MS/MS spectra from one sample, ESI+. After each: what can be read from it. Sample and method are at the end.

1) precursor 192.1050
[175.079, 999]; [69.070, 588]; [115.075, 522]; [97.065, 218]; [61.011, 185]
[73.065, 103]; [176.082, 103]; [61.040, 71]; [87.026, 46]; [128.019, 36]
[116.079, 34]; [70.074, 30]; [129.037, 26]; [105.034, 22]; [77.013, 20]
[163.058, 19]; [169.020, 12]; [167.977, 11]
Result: Composition C8H18NO2S+; not identified further. tR 94 s.
Annotated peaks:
  175.079: C8H15O2S+ (NH3 lost)
  115.075: C6H11O2+ (C2H7NS lost)
  97.065: C6H9O+ (C2H9NOS lost)
  87.026: C4H7S+ (C4H11NO2 lost)
  73.065: C4H9O+ (C4H9NOS lost)
  69.070: C5H9+ (C3H9NO2S lost)
  61.011: C2H5S+ (C6H13NO2 lost)

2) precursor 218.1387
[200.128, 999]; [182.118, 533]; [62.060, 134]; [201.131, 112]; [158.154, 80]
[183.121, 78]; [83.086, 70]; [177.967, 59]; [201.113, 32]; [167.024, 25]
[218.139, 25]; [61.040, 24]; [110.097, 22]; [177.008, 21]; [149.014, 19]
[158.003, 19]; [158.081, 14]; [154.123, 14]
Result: Composition C10H20NO4+; not identified further. tR 94 s.
Annotated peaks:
  218.139: precursor
  200.128: C10H18NO3+ (H2O lost)
  182.118: C10H16NO2+ (2 H2O lost)
  83.086: C6H11+ (C4H9NO4 lost)
  62.060: C2H8NO+ (C8H12O3 lost)

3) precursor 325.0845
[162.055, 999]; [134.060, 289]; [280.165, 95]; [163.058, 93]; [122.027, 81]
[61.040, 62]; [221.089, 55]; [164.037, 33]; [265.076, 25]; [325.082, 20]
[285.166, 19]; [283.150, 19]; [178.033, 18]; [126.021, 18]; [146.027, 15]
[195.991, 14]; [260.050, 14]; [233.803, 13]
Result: C14H17N2O5S+; most likely C14H16N2O5S as [M+H]+. No structure assigned. Class: Carboxylic acids and derivatives. tR 96 s.
Annotated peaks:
  325.082: precursor
  162.055: C9H8NO2+ (C5H9NO3S lost)
  134.060: C8H8NO+ (C6H9NO4S lost)
  122.027: C3H8NO2S+

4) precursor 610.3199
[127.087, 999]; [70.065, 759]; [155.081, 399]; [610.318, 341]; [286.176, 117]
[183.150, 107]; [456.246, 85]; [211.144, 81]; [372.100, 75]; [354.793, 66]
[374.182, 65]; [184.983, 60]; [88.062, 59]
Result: C27H44N7O9+; most likely C27H43N7O9 as [M+H]+. No structure assigned. tR 96 s.
Possible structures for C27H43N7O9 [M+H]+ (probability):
  CC(C)CC(NC(=O)C1CCCN1C(=O)CNC(=O)C1CC(O)CN1C(=O)C1CCCN1C(=O)CN)C(=O)NCC(=O)O (in silico) 0.18
  none of these 0.82
Annotated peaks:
  610.318: precursor
  456.246: C20H34N5O7+ (C7H10N2O2 lost)
  374.182: C18H24N5O4+
  286.176: C13H24N3O4+
  211.144: C11H19N2O2+
  183.150: C10H19N2O+
  155.081: C7H11N2O2+
  127.087: C6H11N2O+
  70.065: C4H8N+

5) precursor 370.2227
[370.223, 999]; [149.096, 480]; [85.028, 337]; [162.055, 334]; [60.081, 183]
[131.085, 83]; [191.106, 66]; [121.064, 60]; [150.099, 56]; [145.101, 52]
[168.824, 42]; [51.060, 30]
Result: [M+H]+ of CAR 12:3;O2, C19H31NO6 (rule-based lipid annotation). tR 99 s.
Annotated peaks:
  370.223: precursor
  191.106: C12H15O2+ (C7H17NO4 lost)
  162.055: C9H8NO2+
  149.096: C10H13O+
  145.101: C11H13+
  131.085: C10H11+
  121.064: C8H9O+
  85.028: C4H5O2+
  60.081: C3H10N+

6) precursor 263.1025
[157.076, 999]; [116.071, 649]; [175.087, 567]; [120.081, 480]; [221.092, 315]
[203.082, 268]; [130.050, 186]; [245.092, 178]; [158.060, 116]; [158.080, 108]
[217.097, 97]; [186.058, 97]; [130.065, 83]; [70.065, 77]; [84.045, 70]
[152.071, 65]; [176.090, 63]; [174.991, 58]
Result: Composition C13H15N2O4+; not identified further. tR 100 s.
Possible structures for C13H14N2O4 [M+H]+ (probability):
  CC(=O)N1C(C(=O)O)CC2(O)c3ccccc3NC12 0.15
  none of these 0.85
Annotated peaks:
  245.092: C13H13N2O3+ (H2O lost)
  221.092: C11H13N2O3+ (C2H2O lost)
  217.097: C12H13N2O2+ (CH2O2 lost)
  203.082: C11H11N2O2+ (C2H4O2 lost)
  175.087: C10H11N2O+ (C3H4O3 lost)
  158.060: C10H8NO+ (C3H7NO3 lost)
  157.076: C10H9N2+ (C3H6O4 lost)
  152.071: C8H10NO2+ (C5H5NO2 lost)
  130.065: C9H8N+ (C4H7NO4 lost)
  130.050: C5H8NO3+ (C8H7NO lost)
  120.081: C8H10N+ (C5H5NO4 lost)
  116.071: C5H10NO2+ (C8H5NO2 lost)
  84.045: C4H6NO+ (C9H9NO3 lost)
  70.065: C4H8N+ (C9H7NO4 lost)

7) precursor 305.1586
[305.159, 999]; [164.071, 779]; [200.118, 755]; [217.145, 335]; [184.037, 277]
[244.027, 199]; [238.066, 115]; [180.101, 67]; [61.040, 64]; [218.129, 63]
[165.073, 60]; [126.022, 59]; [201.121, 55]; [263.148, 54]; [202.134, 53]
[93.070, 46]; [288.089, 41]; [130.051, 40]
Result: Unassigned. tR 102 s.

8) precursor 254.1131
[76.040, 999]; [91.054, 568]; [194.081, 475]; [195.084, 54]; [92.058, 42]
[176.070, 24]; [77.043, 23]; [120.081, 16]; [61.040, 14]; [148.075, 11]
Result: Best formula C11H15N3O4 as [M+H]+; not identified further. tR 103 s.
Annotated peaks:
  194.081: C10H12NO3+ (CH4N2O lost)
  91.054: C7H7+ (C4H9N3O4 lost)
  76.040: C2H6NO2+ (C9H10N2O2 lost)

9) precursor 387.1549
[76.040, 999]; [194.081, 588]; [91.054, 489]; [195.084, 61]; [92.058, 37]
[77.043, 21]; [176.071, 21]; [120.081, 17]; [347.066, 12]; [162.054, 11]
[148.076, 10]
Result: Composition C20H23N2O6+; not identified further. Class: Carboxylic acids and derivatives. tR 103 s.
Annotated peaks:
  194.081: C10H12NO3+ (C10H11NO3 lost)
  91.054: C7H7+
  76.040: C2H6NO2+

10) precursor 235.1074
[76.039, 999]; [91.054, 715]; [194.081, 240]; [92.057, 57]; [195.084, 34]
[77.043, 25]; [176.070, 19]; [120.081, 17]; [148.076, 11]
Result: Composition C12H15N2O3+; not identified further. Class: Carboxylic acids and derivatives. tR 104 s.
Annotated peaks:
  194.081: C10H12NO3+ (C2H3N lost)
  91.054: C7H7+ (C5H8N2O3 lost)
  76.039: C2H6NO2+ (C10H9NO lost)

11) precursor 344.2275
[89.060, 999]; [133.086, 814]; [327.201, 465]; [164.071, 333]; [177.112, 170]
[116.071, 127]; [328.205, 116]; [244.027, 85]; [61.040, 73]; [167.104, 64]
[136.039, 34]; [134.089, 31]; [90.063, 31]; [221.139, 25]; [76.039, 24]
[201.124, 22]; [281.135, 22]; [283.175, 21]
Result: Composition C14H34NO8+; not identified further. Class: Organooxygen compounds. tR 108 s.
Annotated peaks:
  327.201: C14H31O8+ (NH3 lost)
  177.112: C8H17O4+ (C6H17NO4 lost)
  164.071: C9H10NO2+ (C5H24O6 lost)
  133.086: C6H13O3+
  89.060: C4H9O2+

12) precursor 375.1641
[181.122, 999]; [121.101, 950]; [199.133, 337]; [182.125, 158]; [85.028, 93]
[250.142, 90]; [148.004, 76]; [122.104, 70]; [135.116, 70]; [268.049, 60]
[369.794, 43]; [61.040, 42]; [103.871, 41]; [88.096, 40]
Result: C17H27O9+; most likely C17H26O9 as [M+H]+. No structure assigned. tR 109 s.
Annotated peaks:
  199.133: C11H19O3+ (C6H8O6 lost)
  181.122: C11H17O2+ (C6H10O7 lost)
  135.116: C10H15+
  121.101: C9H13+
  85.028: C4H5O2+

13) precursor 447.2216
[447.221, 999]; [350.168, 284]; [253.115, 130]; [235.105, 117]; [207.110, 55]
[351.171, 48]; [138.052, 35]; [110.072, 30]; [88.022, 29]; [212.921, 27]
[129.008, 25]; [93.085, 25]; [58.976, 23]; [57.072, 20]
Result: C20H32N4NaO6+; most likely C20H32N4O6 as [M+Na]+. No structure assigned. Class: Polypeptides. tR 109 s.
Annotated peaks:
  447.221: precursor
  350.168: C15H25N3NaO5+ (C5H7NO lost)
  235.105: C10H16N2NaO3+
  207.110: C9H16N2NaO2+
  138.052: C5H9NNaO2+
  110.072: C5H8N3+

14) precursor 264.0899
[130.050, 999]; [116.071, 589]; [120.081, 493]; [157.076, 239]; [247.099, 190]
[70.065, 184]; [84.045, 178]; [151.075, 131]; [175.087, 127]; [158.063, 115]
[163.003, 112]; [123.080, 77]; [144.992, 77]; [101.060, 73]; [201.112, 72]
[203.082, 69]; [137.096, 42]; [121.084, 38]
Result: C10H18NO5S+; most likely C10H17NO5S as [M+H]+. No structure assigned. Class: Carboxylic acids and derivatives. tR 110 s.
Annotated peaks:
  201.112: C10H17O4+ (HNOS lost)
  158.063: C7H12NOS+ (C3H6O4 lost)
  151.075: C9H11O2+ (CH7NO3S lost)
  137.096: C9H13O+ (CH5NO4S lost)
  130.050: C5H8NO3+ (C5H10O2S lost)
  123.080: C8H11O+ (C2H7NO4S lost)
  120.081: C8H10N+ (C2H8O5S lost)
  116.071: C5H10NO2+ (C5H8O3S lost)
  101.060: C5H9O2+ (C5H9NO3S lost)
  84.045: C4H6NO+ (C6H12O4S lost)
  70.065: C4H8N+ (C6H10O5S lost)

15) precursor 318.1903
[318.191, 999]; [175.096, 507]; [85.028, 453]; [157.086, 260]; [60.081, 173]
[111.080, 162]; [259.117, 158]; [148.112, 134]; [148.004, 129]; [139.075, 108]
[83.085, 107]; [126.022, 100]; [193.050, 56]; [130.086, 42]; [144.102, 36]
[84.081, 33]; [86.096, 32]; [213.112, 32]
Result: [M+H]+ of CAR 8:1;O2, C15H27NO6 (rule-based lipid annotation). tR 110 s.
Annotated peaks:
  318.191: precursor
  259.117: C12H19O6+ (C3H9N lost)
  213.112: C11H17O4+ (C4H11NO2 lost)
  175.096: C8H15O4+ (C7H13NO2 lost)
  157.086: C8H13O3+ (C7H15NO3 lost)
  148.112: C10H14N+ (C5H14O6 lost)
  144.102: C7H14NO2+ (C8H14O4 lost)
  139.075: C8H11O2+ (C7H17NO4 lost)
  130.086: C6H12NO2+ (C9H16O4 lost)
  111.080: C7H11O+
  86.096: C5H12N+
  85.028: C4H5O2+
  84.081: C5H10N+
  83.085: C6H11+
  60.081: C3H10N+

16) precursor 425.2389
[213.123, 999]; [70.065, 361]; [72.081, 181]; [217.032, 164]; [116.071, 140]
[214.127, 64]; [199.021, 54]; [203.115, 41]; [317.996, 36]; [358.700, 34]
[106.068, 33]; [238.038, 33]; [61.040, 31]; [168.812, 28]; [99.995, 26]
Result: Composition C20H33N4O6+; not identified further. Class: Polypeptides. tR 110 s.
Annotated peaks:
  217.032: C6H7N3O6+•
  213.123: C10H17N2O3+
  116.071: C5H10NO2+
  72.081: C4H10N+
  70.065: C4H8N+

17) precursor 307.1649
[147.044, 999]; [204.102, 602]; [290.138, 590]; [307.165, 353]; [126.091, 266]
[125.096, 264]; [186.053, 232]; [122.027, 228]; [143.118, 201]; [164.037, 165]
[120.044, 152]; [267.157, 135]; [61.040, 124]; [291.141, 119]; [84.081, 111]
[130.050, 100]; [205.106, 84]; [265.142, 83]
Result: Best ion formula, uncertain: C16H23N2O4+. tR 110 s.
Annotated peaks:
  307.165: precursor
  290.138: C16H20NO4+ (NH3 lost)
  204.102: C12H14NO2+ (C4H9NO2 lost)
  147.044: C9H7O2+ (C7H16N2O2 lost)
  143.118: C7H15N2O+ (C9H8O3 lost)
  130.050: C5H8NO3+ (C11H15NO lost)
  126.091: C7H12NO+ (C9H11NO3 lost)
  125.096: C8H13O+ (C8H10N2O3 lost)
  120.044: C7H6NO+ (C9H17NO3 lost)
  84.081: C5H10N+

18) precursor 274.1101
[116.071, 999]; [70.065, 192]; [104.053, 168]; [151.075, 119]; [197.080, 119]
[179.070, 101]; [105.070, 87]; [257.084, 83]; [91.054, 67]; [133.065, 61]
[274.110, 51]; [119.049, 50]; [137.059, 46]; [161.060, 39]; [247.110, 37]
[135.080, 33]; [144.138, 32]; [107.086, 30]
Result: Best ion formula, uncertain: C12H20NO4S+. tR 111 s.
Annotated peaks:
  274.110: precursor
  257.084: C12H17O4S+ (NH3 lost)
  197.080: C10H13O4+ (C2H7NS lost)
  179.070: C10H11O3+ (C2H9NOS lost)
  151.075: C9H11O2+ (C3H9NO2S lost)
  137.059: C8H9O2+ (C4H11NO2S lost)
  133.065: C9H9O+ (C3H11NO3S lost)
  119.049: C8H7O+ (C4H13NO3S lost)
  116.071: C5H10NO2+ (C7H10O2S lost)
  105.070: C8H9+ (C4H11NO4S lost)
  104.053: C4H10NS+ (C8H10O4 lost)
  91.054: C7H7+ (C5H13NO4S lost)
  70.065: C4H8N+

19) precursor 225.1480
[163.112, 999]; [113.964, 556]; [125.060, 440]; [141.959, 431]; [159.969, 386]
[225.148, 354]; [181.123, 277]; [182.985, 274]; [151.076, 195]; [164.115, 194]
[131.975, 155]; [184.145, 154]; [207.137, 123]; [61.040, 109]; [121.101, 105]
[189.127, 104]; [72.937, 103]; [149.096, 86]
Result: C13H21O3+; most likely C13H20O3 as [M+H]+. No structure assigned. tR 117 s.
Annotated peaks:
  225.148: precursor
  207.137: C13H19O2+ (H2O lost)
  189.127: C13H17O+ (2 H2O lost)
  181.123: C11H17O2+ (C2H4O lost)
  163.112: C11H15O+ (C2H6O2 lost)
  151.076: C9H11O2+ (C4H10O lost)
  149.096: C10H13O+ (C3H8O2 lost)
  125.060: C7H9O2+ (C6H12O lost)
  121.101: C9H13+ (C4H8O3 lost)

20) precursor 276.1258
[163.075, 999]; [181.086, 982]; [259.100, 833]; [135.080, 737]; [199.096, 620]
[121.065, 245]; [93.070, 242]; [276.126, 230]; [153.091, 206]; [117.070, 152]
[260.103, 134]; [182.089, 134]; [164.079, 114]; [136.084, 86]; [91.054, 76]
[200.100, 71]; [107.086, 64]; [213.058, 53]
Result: C12H22NO4S+; most likely C12H18O4S as [M+NH4]+. No structure assigned. tR 120 s.
Annotated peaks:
  276.126: precursor
  259.100: C12H19O4S+ (NH3 lost)
  213.058: C10H13O3S+ (C2H9NO lost)
  199.096: C10H15O4+ (C2H7NS lost)
  181.086: C10H13O3+ (C2H9NOS lost)
  163.075: C10H11O2+ (C2H11NO2S lost)
  153.091: C9H13O2+ (C3H9NO2S lost)
  135.080: C9H11O+ (C3H11NO3S lost)
  121.065: C8H9O+ (C4H13NO3S lost)
  117.070: C9H9+ (C3H13NO4S lost)
  107.086: C8H11+ (C4H11NO4S lost)
  93.070: C7H9+ (C5H13NO4S lost)
  91.054: C7H7+ (C5H15NO4S lost)

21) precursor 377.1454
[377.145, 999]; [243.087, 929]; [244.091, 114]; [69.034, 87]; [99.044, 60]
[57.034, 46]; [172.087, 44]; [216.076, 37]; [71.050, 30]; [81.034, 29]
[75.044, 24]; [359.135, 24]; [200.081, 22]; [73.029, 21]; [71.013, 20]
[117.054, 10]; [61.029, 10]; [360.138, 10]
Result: Riboflavin, C17H20N4O6, [M+H]+, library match (level 2). SMILES Cc1cc2nc3c(=O)[nH]c(=O)nc-3n(CC(O)C(O)C(O)CO)c2cc1C. Class: Organoheterocyclic compounds / Pteridines and derivatives. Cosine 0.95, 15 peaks. tR 120 s.
Annotated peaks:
  377.145: precursor
  359.135: C17H19N4O5+ (H2O lost)
  243.087: C12H11N4O2+ (piece *n1c2nc(=O)[nH]c(=O)c-2nc2cc(C)c(C)cc21)
  216.076: C11H10N3O2+ (C6H11NO4 lost)
  200.081: C11H10N3O+ (C6H11NO5 lost)
  172.087: C10H10N3+
  117.054: C5H9O3+
  99.044: C5H7O2+
  81.034: C5H5O+
  75.044: C3H7O2+
  73.029: C3H5O2+
  71.050: C4H7O+
  71.013: C3H3O2+
  69.034: C4H5O+
  61.029: C2H5O2+
  57.034: C3H5O+

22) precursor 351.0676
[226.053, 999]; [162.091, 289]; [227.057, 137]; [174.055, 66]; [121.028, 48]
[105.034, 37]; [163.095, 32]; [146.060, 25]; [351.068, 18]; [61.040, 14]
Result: C12H19N2O6S2+; most likely C12H18N2O6S2 as [M+H]+. No structure assigned. Class: Benzene and substituted derivatives. tR 121 s.
Possible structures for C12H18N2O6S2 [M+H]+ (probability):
  CCCNS(=O)(=O)c1ccc(C(=O)NCCS(=O)(=O)O)cc1 (in silico) 0.19
  none of these 0.81
Annotated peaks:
  351.068: precursor
  226.053: C10H12NO3S+ (C2H7NO3S lost)
  174.055: C10H8NO2+ (C2H11NO4S2 lost)
  162.091: C10H12NO+ (C2H7NO5S2 lost)
  121.028: C7H5O2+

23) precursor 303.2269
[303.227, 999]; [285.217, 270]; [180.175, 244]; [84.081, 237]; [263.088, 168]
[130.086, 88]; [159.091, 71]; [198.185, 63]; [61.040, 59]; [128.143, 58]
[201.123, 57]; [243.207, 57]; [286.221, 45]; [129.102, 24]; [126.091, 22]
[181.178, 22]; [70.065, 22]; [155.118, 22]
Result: C15H31N2O4+; most likely C15H30N2O4 as [M+H]+. No structure assigned. Class: Carboxylic acids and derivatives. tR 125 s.
Possible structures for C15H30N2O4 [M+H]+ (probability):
  CCCCCC(O)CNCCCCC(NC(C)=O)C(=O)O (in silico) 0.15
  none of these 0.85
Annotated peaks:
  303.227: precursor
  285.217: C15H29N2O3+ (H2O lost)
  243.207: C13H27N2O2+ (C2H4O2 lost)
  201.123: C9H17N2O3+ (C6H14O lost)
  198.185: C12H24NO+ (C3H7NO3 lost)
  180.175: C12H22N+ (C3H9NO4 lost)
  159.091: C10H11N2+ (C5H20O4 lost)
  155.118: C8H15N2O+ (C7H16O3 lost)
  130.086: C6H12NO2+ (C9H19NO2 lost)
  129.102: C6H13N2O+ (C9H18O3 lost)
  128.143: C8H18N+ (C7H13NO4 lost)
  126.091: C7H12NO+ (C8H19NO3 lost)
  84.081: C5H10N+
  70.065: C4H8N+

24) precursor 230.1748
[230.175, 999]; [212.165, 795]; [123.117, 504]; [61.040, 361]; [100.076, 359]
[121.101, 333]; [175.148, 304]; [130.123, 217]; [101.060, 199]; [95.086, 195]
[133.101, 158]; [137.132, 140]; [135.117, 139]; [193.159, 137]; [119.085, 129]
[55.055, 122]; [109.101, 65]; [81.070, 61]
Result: C12H24NO3+; most likely C12H23NO3 as [M+H]+. No structure assigned. tR 125 s.
Annotated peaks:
  230.175: precursor
  212.165: C12H22NO2+ (H2O lost)
  137.132: C10H17+ (C2H7NO3 lost)
  135.117: C10H15+ (C2H9NO3 lost)
  133.101: C10H13+ (C2H11NO3 lost)
  130.123: C7H16NO+ (C5H8O2 lost)
  123.117: C9H15+ (C3H9NO3 lost)
  121.101: C9H13+ (C3H11NO3 lost)
  119.085: C9H11+ (C3H13NO3 lost)
  109.101: C8H13+ (C4H11NO3 lost)
  101.060: C5H9O2+ (C7H15NO lost)
  100.076: C5H10NO+ (C7H14O2 lost)
  95.086: C7H11+ (C5H13NO3 lost)
  81.070: C6H9+ (C6H15NO3 lost)
  55.055: C4H7+ (C8H17NO3 lost)

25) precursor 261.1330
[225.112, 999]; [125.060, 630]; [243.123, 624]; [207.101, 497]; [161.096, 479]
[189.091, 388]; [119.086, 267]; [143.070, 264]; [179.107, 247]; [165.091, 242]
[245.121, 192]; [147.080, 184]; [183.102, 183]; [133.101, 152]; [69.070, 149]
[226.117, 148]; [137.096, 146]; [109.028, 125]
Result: C12H21O6+; most likely C12H20O6 as [M+H]+. No structure assigned. tR 126 s.
Annotated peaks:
  243.123: C12H19O5+ (H2O lost)
  225.112: C12H17O4+ (2 H2O lost)
  207.101: C12H15O3+ (3 H2O lost)
  189.091: C12H13O2+ (H8O4 lost)
  183.102: C10H15O3+ (C2H6O3 lost)
  179.107: C11H15O2+ (CH6O4 lost)
  165.091: C10H13O2+ (C2H8O4 lost)
  161.096: C11H13O+ (CH8O5 lost)
  147.080: C10H11O+ (C2H10O5 lost)
  143.070: C7H11O3+ (C5H10O3 lost)
  137.096: C9H13O+ (C3H8O5 lost)
  133.101: C10H13+ (C2H8O6 lost)
  125.060: C7H9O2+ (C5H12O4 lost)
  119.086: C9H11+ (C3H10O6 lost)
  109.028: C6H5O2+ (C6H16O4 lost)
  69.070: C5H9+ (C7H12O6 lost)

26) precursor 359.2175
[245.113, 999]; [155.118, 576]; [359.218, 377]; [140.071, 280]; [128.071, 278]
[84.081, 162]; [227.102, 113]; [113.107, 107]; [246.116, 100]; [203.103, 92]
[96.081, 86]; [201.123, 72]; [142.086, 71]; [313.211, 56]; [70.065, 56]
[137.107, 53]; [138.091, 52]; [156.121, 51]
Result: C17H31N2O6+; most likely C17H30N2O6 as [M+H]+. No structure assigned. Class: Carboxylic acids and derivatives. tR 127 s.
Annotated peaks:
  359.218: precursor
  313.211: C16H29N2O4+ (CH2O2 lost)
  245.113: C10H17N2O5+ (C7H14O lost)
  227.102: C10H15N2O4+ (C7H16O2 lost)
  203.103: C8H15N2O4+ (C9H16O2 lost)
  201.123: C9H17N2O3+ (C8H14O3 lost)
  155.118: C8H15N2O+
  142.086: C7H12NO2+
  140.071: C7H10NO2+
  138.091: C8H12NO+
  137.107: C8H13N2+
  128.071: C6H10NO2+
  113.107: C6H13N2+
  96.081: C6H10N+
  84.081: C5H10N+
  70.065: C4H8N+

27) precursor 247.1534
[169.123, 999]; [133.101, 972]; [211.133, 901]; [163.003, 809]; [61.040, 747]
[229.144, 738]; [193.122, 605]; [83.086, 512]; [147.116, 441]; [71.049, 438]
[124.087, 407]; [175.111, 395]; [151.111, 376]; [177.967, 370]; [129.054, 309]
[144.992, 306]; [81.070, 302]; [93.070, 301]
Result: C12H23O5+; most likely C12H22O5 as [M+H]+. No structure assigned. tR 129 s.
Annotated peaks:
  229.144: C12H21O4+ (H2O lost)
  211.133: C12H19O3+ (2 H2O lost)
  193.122: C12H17O2+ (3 H2O lost)
  175.111: C12H15O+ (H8O4 lost)
  169.123: C10H17O2+ (C2H6O3 lost)
  151.111: C10H15O+ (C2H8O4 lost)
  147.116: C11H15+ (CH8O5 lost)
  133.101: C10H13+ (C2H10O5 lost)
  129.054: C6H9O3+ (C6H14O2 lost)
  93.070: C7H9+ (C5H14O5 lost)
  83.086: C6H11+ (C6H12O5 lost)
  81.070: C6H9+ (C6H14O5 lost)
  71.049: C4H7O+ (C8H16O4 lost)

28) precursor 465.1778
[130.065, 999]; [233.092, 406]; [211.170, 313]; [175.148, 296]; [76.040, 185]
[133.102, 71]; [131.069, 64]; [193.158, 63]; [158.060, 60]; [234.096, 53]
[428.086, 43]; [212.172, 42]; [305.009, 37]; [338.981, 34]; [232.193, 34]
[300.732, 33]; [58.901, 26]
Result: Composition C24H25N4O6+; not identified further. tR 129 s.
Annotated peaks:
  233.092: C12H13N2O3+
  175.148: C13H19+
  158.060: C10H8NO+
  133.102: C10H13+
  130.065: C9H8N+
  76.040: C2H6NO2+

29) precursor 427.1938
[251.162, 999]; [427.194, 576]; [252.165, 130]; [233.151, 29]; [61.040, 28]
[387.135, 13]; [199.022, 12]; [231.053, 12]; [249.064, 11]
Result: C19H32NaO9+; most likely C19H32O9 as [M+Na]+. No structure assigned. tR 131 s.
Annotated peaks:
  427.194: precursor
  251.162: C13H24NaO3+ (C6H8O6 lost)

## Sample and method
Species: Rattus norvegicus
Acquired on: Q Exactive
Preparation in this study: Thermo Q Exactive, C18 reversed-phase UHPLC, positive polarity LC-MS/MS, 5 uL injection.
Method: C18 RP-UHPLC, Q Exactive, positive mode
Material: urine
Keywords: Urine, Plasma, metabolomics
Accession: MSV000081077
